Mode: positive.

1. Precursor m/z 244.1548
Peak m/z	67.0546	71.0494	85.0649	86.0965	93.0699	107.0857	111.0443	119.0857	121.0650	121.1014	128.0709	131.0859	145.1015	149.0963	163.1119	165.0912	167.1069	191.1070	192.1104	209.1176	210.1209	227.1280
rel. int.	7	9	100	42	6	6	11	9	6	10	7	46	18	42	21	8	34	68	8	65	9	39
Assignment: Composition C12H22NO4+; not identified further. Likely class: Fatty Acyls. Confidence 1.00. Retention time: 2.3 min.
Fragment ions: 227.1280: C12H19O4+ (loss of NH3) | 209.1176: C12H17O3+ (loss of H2O + NH3) | 191.1070: C12H15O2+ (loss of 2 H2O + NH3) | 167.1069: C10H15O2+ (loss of C2H7NO2) | 165.0912: C10H13O2+ (loss of C2H9NO2) | 163.1119: C11H15O+ (loss of CH7NO3) | 149.0963: C10H13O+ (loss of C2H9NO3) | 145.1015: C11H13+ (loss of CH9NO4) | 131.0859: C10H11+ (loss of C2H11NO4) | 121.1014: C9H13+ (loss of C3H9NO4) | 121.0650: C8H9O+ (loss of C4H13NO3) | 119.0857: C9H11+ (loss of C3H11NO4) | 111.0443: C6H7O2+ (loss of C6H15NO2) | 107.0857: C8H11+ (loss of C4H11NO4) | 93.0699: C7H9+ (loss of C5H13NO4) | 85.0649: C5H9O+ (loss of C7H13NO3) | 71.0494: C4H7O+ (loss of C8H15NO3) | 67.0546: C5H7+ (loss of C7H15NO4)

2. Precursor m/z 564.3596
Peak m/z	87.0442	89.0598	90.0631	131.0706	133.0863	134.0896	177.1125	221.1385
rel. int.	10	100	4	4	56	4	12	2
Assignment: Neutral formula C24H50O13 ([M+NH4]+); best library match dodecaethylene glycol, SMILES OCCOCCOCCOCCOCCOCCOCCOCCOCCOCCOCCOCCO. Compound class: Organic oxygen compounds > Organooxygen compounds. Retention time: 2.7 min.
Fragment ions: 221.1385: C10H21O5+ (*CCOCCOCCOCCOCCO) | 177.1125: C8H17O4+ (*CCOCCOCCOCCO) | 133.0863: C6H13O3+ (*CCOCCOCCO) | 131.0706: C6H11O3+ | 89.0598: C4H9O2+ (*CCOCCO) | 87.0442: C4H7O2+

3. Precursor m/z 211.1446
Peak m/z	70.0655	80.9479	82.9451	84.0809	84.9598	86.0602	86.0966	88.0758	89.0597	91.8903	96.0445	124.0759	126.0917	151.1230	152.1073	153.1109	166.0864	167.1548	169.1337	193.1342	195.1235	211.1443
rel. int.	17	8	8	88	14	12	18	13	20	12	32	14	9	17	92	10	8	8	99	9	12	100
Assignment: Composition C11H19N2O2+; not identified further. Confidence 1.00. Retention time: 2.0 min.
Fragment ions: 211.1443: precursor | 193.1342: C11H17N2O+ (loss of H2O) | 169.1337: C9H17N2O+ (loss of C2H2O) | 167.1548: C10H19N2+ (loss of CO2) | 166.0864: C9H12NO2+ (loss of C2H7N) | 152.1073: C9H14NO+ (loss of C2H5NO) | 151.1230: C9H15N2+ (loss of C2H4O2) | 126.0917: C7H12NO+ (loss of C4H7NO) | 124.0759: C7H10NO+ (loss of C4H9NO) | 96.0445: C5H6NO+ (loss of C6H13NO) | 88.0758: C4H10NO+ (loss of C7H9NO) | 86.0966: C5H12N+ (loss of C6H7NO2) | 86.0602: C4H8NO+ (loss of C7H11NO) | 84.0809: C5H10N+ (loss of C6H9NO2) | 70.0655: C4H8N+ (loss of C7H11NO2)

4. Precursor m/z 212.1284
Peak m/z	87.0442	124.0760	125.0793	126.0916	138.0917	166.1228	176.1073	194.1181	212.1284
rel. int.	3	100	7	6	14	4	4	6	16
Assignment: Composition C11H18NO3+; not identified further. Confidence 1.00. Retention time: 2.6 min.
Fragment ions: 212.1284: precursor | 194.1181: C11H16NO2+ (loss of H2O) | 138.0917: C8H12NO+ (loss of C3H6O2) | 126.0916: C7H12NO+ (loss of C4H6O2) | 124.0760: C7H10NO+ (loss of C4H8O2)

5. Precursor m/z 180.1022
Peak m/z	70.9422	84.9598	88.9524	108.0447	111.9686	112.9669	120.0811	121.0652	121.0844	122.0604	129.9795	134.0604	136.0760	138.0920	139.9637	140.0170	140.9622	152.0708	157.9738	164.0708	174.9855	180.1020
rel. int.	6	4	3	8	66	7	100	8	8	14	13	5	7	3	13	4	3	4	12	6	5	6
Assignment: Best structure, with high confidence: Methyl l-phenylalaninate, COC(=O)C(N)Cc1ccccc1 (C10H13NO2, [M+H]+). Likely class: Carboxylic acids and derivatives. Confidence 0.91. Retention time: 1.5 min.
Fragment ions: 180.1020: precursor | 164.0708: C9H10NO2+ (loss of CH4) | 136.0760: C8H10NO+ (loss of C2H4O) | 134.0604: C8H8NO+ (loss of C2H6O) | 122.0604: C7H8NO+ (loss of C3H6O) | 121.0652: C8H9O+ (loss of C2H5NO) | 120.0811: C8H10N+ phenylalanine immonium | 108.0447: C6H6NO+ (loss of C4H8O)
Structure candidates for C10H13NO2 [M+H]+, most likely first: Methyl l-phenylalaninate, COC(=O)C(N)Cc1ccccc1, p=0.91 | other, p=0.09

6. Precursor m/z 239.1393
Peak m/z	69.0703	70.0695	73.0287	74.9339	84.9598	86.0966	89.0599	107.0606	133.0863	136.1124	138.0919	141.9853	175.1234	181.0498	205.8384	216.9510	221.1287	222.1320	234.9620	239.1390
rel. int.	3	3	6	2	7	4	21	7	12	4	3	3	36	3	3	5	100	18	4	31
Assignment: Likely formula C12H18N2O3 ([M+H]+, ion C12H19N2O3+). Confidence 0.95. Retention time: 2.2 min.
Fragment ions: 239.1390: precursor | 221.1287: C12H17N2O2+ (loss of H2O) | 175.1234: C11H15N2+ (loss of CH2O2 + H2O) | 136.1124: C9H14N+ (loss of C3H5NO3) | 107.0606: C6H7N2+ (loss of C6H12O3) | 73.0287: C3H5O2+ (loss of C9H14N2O)

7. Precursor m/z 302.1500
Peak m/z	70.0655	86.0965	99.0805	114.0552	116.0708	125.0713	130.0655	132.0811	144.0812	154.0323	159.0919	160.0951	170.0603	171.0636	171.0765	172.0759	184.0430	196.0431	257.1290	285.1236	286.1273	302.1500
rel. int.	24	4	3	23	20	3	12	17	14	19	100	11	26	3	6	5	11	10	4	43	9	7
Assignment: [M+H]+ of C16H19N3O3: trp-pro, NC(Cc1c[nH]c2ccccc12)C(=O)N1CCCC1C(=O)O, or an isomer much like it. Likely class: Carboxylic acids and derivatives. Confidence 0.91. Retention time: 2.5 min.
Fragment ions: 302.1500: precursor | 285.1236: C16H17N2O3+ (loss of NH3) | 172.0759: C11H10NO+ (loss of C5H10N2O2) | 171.0765: C7H11N2O3+ (loss of C9H9N) | 170.0603: C11H8NO+ (loss of C5H12N2O2) | 159.0919: C10H11N2+ (loss of C6H9NO3) | 144.0812: C10H10N+ (loss of C6H10N2O3) | 132.0811: C9H10N+ (loss of C7H10N2O3) | 130.0655: C9H8N+ (loss of C7H12N2O3) | 116.0708: C5H10NO2+ (loss of C11H10N2O) | 114.0552: C5H8NO2+ (loss of C11H12N2O) | 70.0655: C4H8N+
Structure candidates for C16H19N3O3 [M+H]+, most likely first: trp-pro, NC(Cc1c[nH]c2ccccc12)C(=O)N1CCCC1C(=O)O, p=0.91 | other, p=0.09

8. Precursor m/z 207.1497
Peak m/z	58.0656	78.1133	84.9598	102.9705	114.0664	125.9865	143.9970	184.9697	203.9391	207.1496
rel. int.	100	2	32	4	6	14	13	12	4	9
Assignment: Likely formula C12H18N2O ([M+H]+, ion C12H19N2O+). Likely class: Carboxylic acids and derivatives. Confidence 0.93. Retention time: 1.7 min.
Fragment ions: 207.1496: precursor | 58.0656: C3H8N+ (loss of C9H11NO)
Structure candidates for C12H18N2O [M+H]+, most likely first: Norlidocaine, CCNCC(=O)Nc1c(C)cccc1C, p=0.38 | 2-(dimethylamino)-N-(2,6-dimethylphenyl)acetamide, Cc1cccc(C)c1NC(=O)CN(C)C, p=0.05 | other, p=0.57

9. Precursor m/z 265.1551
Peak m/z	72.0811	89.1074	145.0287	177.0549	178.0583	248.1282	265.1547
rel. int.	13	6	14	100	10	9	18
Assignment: Neutral formula C14H20N2O3 ([M+H]+); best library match Feruloylputrescine, SMILES C(CCCN)NC(=O)C=Cc1ccc(O)c(OC)c1. Belongs to Phenylpropanoids and polyketides / Cinnamic acids and derivatives. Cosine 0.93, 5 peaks. Retention time: 2.0 min.
Fragment ions: 265.1547: precursor | 248.1282: C14H18NO3+ (loss of NH3) | 177.0549: C10H9O3+ feruloyl acylium | 145.0287: C9H5O2+ (loss of C5H16N2O) | 89.1074: C4H13N2+ (*NCCCCN) | 72.0811: C4H10N+ (*CCCCN)

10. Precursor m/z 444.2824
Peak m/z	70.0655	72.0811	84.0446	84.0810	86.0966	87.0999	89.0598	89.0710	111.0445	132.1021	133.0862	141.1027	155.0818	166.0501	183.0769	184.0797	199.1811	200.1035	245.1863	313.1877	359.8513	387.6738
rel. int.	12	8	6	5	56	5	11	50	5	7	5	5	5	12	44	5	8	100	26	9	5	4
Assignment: Likely formula C20H37N5O6 ([M+H]+, ion C20H38N5O6+). Confidence 0.97. Retention time: 2.5 min.
Fragment ions: 313.1877: C14H25N4O4+ (loss of C6H13NO2) | 245.1863: C12H25N2O3+ (loss of C8H13N3O3) | 200.1035: C8H14N3O3+ | 199.1811: C11H23N2O+ | 183.0769: C8H11N2O3+ | 166.0501: C8H8NO3+ | 155.0818: C7H11N2O2+ | 141.1027: C7H13N2O+ | 133.0862: C6H13O3+ | 132.1021: C6H14NO2+ | 111.0445: C6H7O2+ | 89.0710: C3H9N2O+ | 89.0598: C4H9O2+ | 86.0966: C5H12N+ | 84.0810: C5H10N+ | 84.0446: C4H6NO+ | 72.0811: C4H10N+ | 70.0655: C4H8N+
Structure candidates for C20H37N5O6 [M+H]+, most likely first: CC(C)CC(NC(=O)C(CC(C)C)NC(=O)C(CCC(N)=O)NC(=O)C(C)N)C(=O)O (in silico), p=0.07 | CCC(C)C(NC(=O)C(CC(C)C)NC(=O)C(CCC(N)=O)NC(=O)C(C)N)C(=O)O (in silico), p=0.03 | other, p=0.90

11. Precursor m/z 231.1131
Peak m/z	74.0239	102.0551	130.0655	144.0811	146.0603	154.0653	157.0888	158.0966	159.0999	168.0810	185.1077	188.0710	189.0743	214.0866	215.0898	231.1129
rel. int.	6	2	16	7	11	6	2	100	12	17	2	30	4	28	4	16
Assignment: C13H14N2O2, seen as [M+H]+. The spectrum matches Tetrahydroharman-3-carboxylic acid, CC1NC(C(=O)O)Cc2c1[nH]c1ccccc21 (MSI level 2). Compound class: Harmala alkaloids. Retention time: 2.3 min.
Fragment ions: 231.1129: precursor | 214.0866: C13H12NO2+ (loss of NH3) | 188.0710: C11H10NO2+ (loss of C2H5N) | 185.1077: C12H13N2+ (loss of CH2O2) | 168.0810: C12H10N+ (loss of CH5NO2) | 158.0966: C11H12N+ (loss of C2H3NO2) | 154.0653: C11H8N+ (loss of C2H7NO2) | 146.0603: C9H8NO+ (loss of C4H7NO) | 144.0811: C10H10N+ (loss of C3H5NO2) | 130.0655: C9H8N+ indolylmethyl (quinolinium) | 102.0551: C4H8NO2+ (loss of C9H7N) | 74.0239: C2H4NO2+ (loss of C11H11N)

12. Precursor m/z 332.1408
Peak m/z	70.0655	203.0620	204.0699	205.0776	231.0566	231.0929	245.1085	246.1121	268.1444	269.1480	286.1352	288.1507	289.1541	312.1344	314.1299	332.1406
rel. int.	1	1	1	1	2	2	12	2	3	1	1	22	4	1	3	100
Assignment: Composition C17H19FN3O3+; not identified further. Likely class: Quinolines and derivatives. Confidence 1.00. Retention time: 2.4 min.
Fragment ions: 332.1406: precursor | 314.1299: C17H17FN3O2+ (loss of H2O) | 312.1344: C17H18N3O3+ (loss of HF) | 288.1507: C16H19FN3O+ (loss of CO2) | 268.1444: C16H18N3O+ (loss of CHFO2) | 231.0566: C12H8FN2O2+ (loss of C5H11NO) | 205.0776: C11H10FN2O+ (loss of C6H9NO2)

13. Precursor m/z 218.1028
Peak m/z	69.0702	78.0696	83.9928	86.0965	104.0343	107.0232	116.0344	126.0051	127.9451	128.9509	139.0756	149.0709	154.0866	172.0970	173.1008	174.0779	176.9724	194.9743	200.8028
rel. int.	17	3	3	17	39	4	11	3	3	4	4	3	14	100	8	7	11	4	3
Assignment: Likely formula C9H15NO5 ([M+H]+, ion C9H16NO5+). Likely class: Carboxylic acids and derivatives. Confidence 0.97. Retention time: 2.3 min.
Fragment ions: 172.0970: C8H14NO3+ (loss of CH2O2) | 154.0866: C8H12NO2+ (loss of CH2O2 + H2O) | 139.0756: C8H11O2+ (loss of CH5NO3) | 116.0344: C4H6NO3+ (loss of C5H10O2) | 104.0343: C3H6NO3+ (loss of C6H10O2) | 86.0965: C5H12N+ (loss of C4H4O5) | 69.0702: C5H9+ (loss of C4H7NO5)
Structure candidates for C9H15NO5 [M+H]+, most likely first: 2-[(2-carboxyacetyl)amino]-3-methylpentanoic acid, CCC(C)C(NC(=O)CC(=O)O)C(=O)O (in silico), p=0.19 | other, p=0.81

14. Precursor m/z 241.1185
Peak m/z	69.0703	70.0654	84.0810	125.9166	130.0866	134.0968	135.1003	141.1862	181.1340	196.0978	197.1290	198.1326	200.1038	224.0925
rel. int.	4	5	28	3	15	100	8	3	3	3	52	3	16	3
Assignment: Likely formula C11H16N2O4 ([M+H]+, ion C11H17N2O4+). Likely class: Carboxylic acids and derivatives. Confidence 0.91. Retention time: 1.8 min.
Fragment ions: 197.1290: C10H17N2O2+ (loss of CO2) | 134.0968: C9H12N+ (loss of C2H5NO4) | 130.0866: C6H12NO2+ (loss of C5H5NO2) | 84.0810: C5H10N+ (loss of C6H7NO4) | 70.0654: C4H8N+ (loss of C7H9NO4)
Structure candidates for C11H16N2O4 [M+H]+, most likely first: NC(CCCCn1cccc1C(=O)O)C(=O)O (in silico), p=0.12 | other, p=0.88

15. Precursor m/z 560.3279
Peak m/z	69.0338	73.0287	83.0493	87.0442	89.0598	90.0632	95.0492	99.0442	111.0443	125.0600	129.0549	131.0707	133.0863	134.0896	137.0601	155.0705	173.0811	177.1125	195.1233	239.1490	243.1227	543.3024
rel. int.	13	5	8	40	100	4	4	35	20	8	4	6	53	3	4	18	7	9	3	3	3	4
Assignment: Likely formula C24H46O13 ([M+NH4]+, ion C24H50NO13+). Confidence 0.98. Retention time: 2.7 min.
Fragment ions: 177.1125: C8H17O4+ | 173.0811: C8H13O4+ | 155.0705: C8H11O3+ | 133.0863: C6H13O3+ | 131.0707: C6H11O3+ | 125.0600: C7H9O2+ | 111.0443: C6H7O2+ | 99.0442: C5H7O2+ | 89.0598: C4H9O2+ | 87.0442: C4H7O2+ | 83.0493: C5H7O+ | 73.0287: C3H5O2+ | 69.0338: C4H5O+

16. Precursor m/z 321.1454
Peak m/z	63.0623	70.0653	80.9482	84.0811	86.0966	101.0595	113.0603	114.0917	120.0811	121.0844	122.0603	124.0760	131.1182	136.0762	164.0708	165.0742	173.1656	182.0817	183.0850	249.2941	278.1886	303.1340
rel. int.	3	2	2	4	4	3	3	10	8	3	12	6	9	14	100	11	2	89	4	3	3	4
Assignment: Composition C16H21N2O5+; not identified further. Confidence 0.98. Retention time: 2.7 min.
Fragment ions: 182.0817: C9H12NO3+ (loss of C7H9NO2) | 164.0708: C9H10NO2+ (loss of C7H11NO3) | 136.0762: C8H10NO+ (loss of C8H11NO4) | 131.1182: C6H15N2O+ (loss of C10H6O4) | 124.0760: C7H10NO+ (loss of C9H11NO4) | 122.0603: C7H8NO+ (loss of C9H13NO4) | 120.0811: C8H10N+ | 114.0917: C6H12NO+

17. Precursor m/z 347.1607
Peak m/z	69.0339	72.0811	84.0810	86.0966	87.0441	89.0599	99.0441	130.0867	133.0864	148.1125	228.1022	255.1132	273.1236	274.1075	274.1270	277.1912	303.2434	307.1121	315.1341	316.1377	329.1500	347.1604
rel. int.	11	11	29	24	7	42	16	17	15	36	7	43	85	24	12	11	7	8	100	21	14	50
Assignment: Likely formula C18H22N2O5 ([M+H]+, ion C18H23N2O5+). Confidence 0.78. Retention time: 2.7 min.
Fragment ions: 347.1604: precursor | 329.1500: C18H21N2O4+ (loss of H2O) | 315.1341: C17H19N2O4+ (loss of CH4O) | 274.1075: C15H16NO4+ (loss of C3H7NO) | 273.1236: C15H17N2O3+ (loss of C3H6O2) | 255.1132: C15H15N2O2+ (loss of C3H8O3) | 228.1022: C14H14NO2+ (loss of C4H9NO3) | 148.1125: C10H14N+ (loss of C8H9NO5) | 130.0867: C6H12NO2+ | 99.0441: C5H7O2+ | 87.0441: C4H7O2+ | 86.0966: C5H12N+ | 84.0810: C5H10N+ | 72.0811: C4H10N+ | 69.0339: C4H5O+

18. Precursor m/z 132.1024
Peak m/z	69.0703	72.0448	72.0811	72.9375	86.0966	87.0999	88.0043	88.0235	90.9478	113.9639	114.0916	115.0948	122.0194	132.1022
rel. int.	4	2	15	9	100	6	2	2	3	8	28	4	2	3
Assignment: Likely formula C6H13NO2 ([M+H]+, ion C6H14NO2+). Likely class: Carboxylic acids and derivatives. Confidence 0.98. Retention time: 1.5 min.
Fragment ions: 132.1022: precursor | 114.0916: C6H12NO+ (loss of H2O) | 86.0966: C5H12N+ (loss of CH2O2) | 72.0811: C4H10N+ (loss of C2H4O2) | 69.0703: C5H9+ (loss of CH5NO2)
Structure candidates for C6H13NO2 [M+H]+, most likely first: Leucine, CC(C)CC(N)C(=O)O, p=0.29 | Isoleucine, CCC(C)C(N)C(=O)O, p=0.12 | Norleucine, CCCCC(N)C(=O)O, p=0.05 | other, p=0.54

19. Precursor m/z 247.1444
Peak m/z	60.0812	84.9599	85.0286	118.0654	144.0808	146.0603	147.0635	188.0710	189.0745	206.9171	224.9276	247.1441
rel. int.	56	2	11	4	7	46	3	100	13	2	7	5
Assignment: Putatively Hypaphorine (C14H18N2O2, [M+H]+): C[N+](C)(C)C(Cc1c[nH]c2ccccc12)C(=O)[O-]. (Organic acids and derivatives > Carboxylic acids and derivatives). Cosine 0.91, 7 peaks. Retention time: 1.7 min.
Fragment ions: 247.1441: precursor | 188.0710: C11H10NO2+ (loss of C3H9N) | 146.0603: C9H8NO+ (loss of C5H11NO) | 144.0808: C10H10N+ (loss of C4H9NO2) | 118.0654: C8H8N+ (*c1c[nH]c2ccccc12) | 60.0812: C3H10N+ protonated trimethylamine

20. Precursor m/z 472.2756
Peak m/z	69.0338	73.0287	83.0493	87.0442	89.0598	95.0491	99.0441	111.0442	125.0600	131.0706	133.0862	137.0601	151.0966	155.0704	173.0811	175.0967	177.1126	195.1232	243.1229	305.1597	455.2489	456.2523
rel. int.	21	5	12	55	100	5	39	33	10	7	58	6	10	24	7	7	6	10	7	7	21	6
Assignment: Likely formula C20H38O11 ([M+NH4]+, ion C20H42NO11+). Confidence 0.97. Retention time: 2.5 min.
Fragment ions: 455.2489: C20H39O11+ (loss of NH3) | 243.1229: C12H19O5+ | 195.1232: C8H19O5+ | 177.1126: C8H17O4+ | 175.0967: C8H15O4+ | 173.0811: C8H13O4+ | 155.0704: C8H11O3+ | 151.0966: C6H15O4+ | 137.0601: C8H9O2+ | 133.0862: C6H13O3+ | 131.0706: C6H11O3+ | 125.0600: C7H9O2+ | 111.0442: C6H7O2+ | 99.0441: C5H7O2+ | 95.0491: C6H7O+ | 89.0598: C4H9O2+ | 87.0442: C4H7O2+ | 83.0493: C5H7O+ | 73.0287: C3H5O2+ | 69.0338: C4H5O+
Structure candidates for C20H38O11 [M+NH4]+, most likely first: OCCOCCOCCOCCOC1COC2C(OCCOCCOCCO)COC12 (in silico), p=0.12 | OCCOCCOCCOCCOC=COC=COCCOCCOCCOCCO (in silico), p=0.03 | other, p=0.85

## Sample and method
Organism or sample type: Homo sapiens
Mass spectrometer: Q Exactive
Study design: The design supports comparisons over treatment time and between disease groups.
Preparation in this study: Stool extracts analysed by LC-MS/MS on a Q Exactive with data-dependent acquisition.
Material: feces
Time: week 2
Clinical group: Crohn's disease
Study: Untargeted Metabolomics Samples UCSD
Repository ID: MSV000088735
